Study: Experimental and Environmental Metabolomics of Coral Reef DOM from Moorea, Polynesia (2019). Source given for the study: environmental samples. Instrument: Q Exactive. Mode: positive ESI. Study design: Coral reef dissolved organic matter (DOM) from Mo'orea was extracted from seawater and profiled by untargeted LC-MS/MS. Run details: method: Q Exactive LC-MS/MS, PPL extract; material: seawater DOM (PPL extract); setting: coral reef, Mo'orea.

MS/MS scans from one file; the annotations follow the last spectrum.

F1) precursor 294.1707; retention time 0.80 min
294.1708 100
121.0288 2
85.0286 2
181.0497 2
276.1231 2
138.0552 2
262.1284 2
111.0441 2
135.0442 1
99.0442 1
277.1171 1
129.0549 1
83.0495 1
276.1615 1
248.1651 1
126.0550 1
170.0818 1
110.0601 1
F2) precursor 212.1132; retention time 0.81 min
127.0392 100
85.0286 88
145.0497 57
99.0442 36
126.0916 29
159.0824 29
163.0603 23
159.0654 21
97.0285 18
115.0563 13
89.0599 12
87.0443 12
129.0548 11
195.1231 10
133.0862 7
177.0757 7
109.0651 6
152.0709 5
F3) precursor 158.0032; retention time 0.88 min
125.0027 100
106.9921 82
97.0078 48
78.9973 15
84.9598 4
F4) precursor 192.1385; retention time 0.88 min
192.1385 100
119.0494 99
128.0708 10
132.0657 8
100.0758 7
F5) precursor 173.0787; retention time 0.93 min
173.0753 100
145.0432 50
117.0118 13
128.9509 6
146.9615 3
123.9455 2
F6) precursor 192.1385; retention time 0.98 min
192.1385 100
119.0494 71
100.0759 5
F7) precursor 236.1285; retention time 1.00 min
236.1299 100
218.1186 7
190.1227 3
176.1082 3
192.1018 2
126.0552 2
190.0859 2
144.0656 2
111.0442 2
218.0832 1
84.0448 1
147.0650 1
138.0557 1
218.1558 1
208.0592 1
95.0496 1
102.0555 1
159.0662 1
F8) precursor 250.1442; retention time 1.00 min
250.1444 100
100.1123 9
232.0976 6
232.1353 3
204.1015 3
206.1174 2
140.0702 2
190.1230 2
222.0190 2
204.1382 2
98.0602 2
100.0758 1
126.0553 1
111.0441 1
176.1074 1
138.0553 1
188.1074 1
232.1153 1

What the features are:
F1 (294.1707): Composition C16H24NO4+; not identified further.
Peaks: 294.1708 C16H24NO4+ precursor; 248.1651 C15H22NO2+ loss of CH2O2; 181.0497 C9H9O4+; 170.0818 C8H12NO3+; 138.0552 C7H8NO2+; 135.0442 C8H7O2+; 129.0549 C6H9O3+; 126.0550 C6H8NO2+; 121.0288 C7H5O2+; 111.0441 C6H7O2+; 110.0601 C6H8NO+; 99.0442 C5H7O2+; 85.0286 C4H5O2+; 83.0495 C5H7O+
F2 (212.1132): C7H18NO6+; most likely C7H14O6 as [M+NH4]+. No structure assigned. Confidence 0.97.
Peaks: 177.0757 C7H13O5+ loss of H2O + NH3; 163.0603 C6H11O5+ loss of CH7NO; 159.0654 C7H11O4+ loss of 2 H2O + NH3; 145.0497 C6H9O4+ loss of CH9NO2; 133.0862 C6H13O3+ loss of CH5NO3; 129.0548 C6H9O3+ loss of CH9NO3; 127.0392 C6H7O3+ loss of CH11NO3; 99.0442 C5H7O2+; 97.0285 C5H5O2+; 89.0599 C4H9O2+; 87.0443 C4H7O2+; 85.0286 C4H5O2+
F3 (158.0032): No confident match or formula.
F4 (192.1385): Composition C12H18NO+; not identified further.
Peaks: 192.1385 C12H18NO+ precursor; 119.0494 C8H7O+ loss of C4H11N; 100.0758 C5H10NO+ loss of C7H8
F5 (173.0787): No annotation.
F6 (192.1385): Composition C12H18NO+; not identified further. Class: Benzene and substituted derivatives. Confidence 1.00.
Peaks: 192.1385 C12H18NO+ precursor; 119.0494 C8H7O+ loss of C4H11N; 100.0759 C5H10NO+ loss of C7H8
F7 (236.1285): Composition C13H18NO3+; not identified further.
Chance of each structure for C13H17NO3 [M+H]+: Virosine B, O=C1C=C2CC3C(O)CC2(O1)C1CCCCN31: 10%; not listed: 90%
Peaks: 236.1299 C13H18NO3+ precursor; 218.1186 C13H16NO2+ loss of H2O; 192.1018 C11H14NO2+ loss of C2H4O; 190.1227 C12H16NO+ loss of CH2O2; 190.0859 C11H12NO2+ loss of C2H6O; 176.1082 C11H14NO+ loss of C2H4O2; 144.0656 C6H10NO3+ loss of C7H8; 138.0557 C7H8NO2+ loss of C6H10O; 126.0552 C6H8NO2+; 111.0442 C6H7O2+; 102.0555 C4H8NO2+; 95.0496 C6H7O+; 84.0448 C4H6NO+
F8 (250.1442): Composition C14H20NO3+; not identified further. Confidence 1.00.
Peaks: 250.1444 C14H20NO3+ precursor; 206.1174 C12H16NO2+ loss of C2H4O; 204.1382 C13H18NO+ loss of CH2O2; 204.1015 C12H14NO2+ loss of C2H6O; 190.1230 C12H16NO+ loss of C2H4O2; 188.1074 C12H14NO+ loss of C2H6O2; 176.1074 C11H14NO+ loss of C3H6O2; 140.0702 C7H10NO2+; 138.0553 C7H8NO2+; 126.0553 C6H8NO2+; 111.0441 C6H7O2+; 100.1123 C6H14N+; 100.0758 C5H10NO+; 98.0602 C5H8NO+
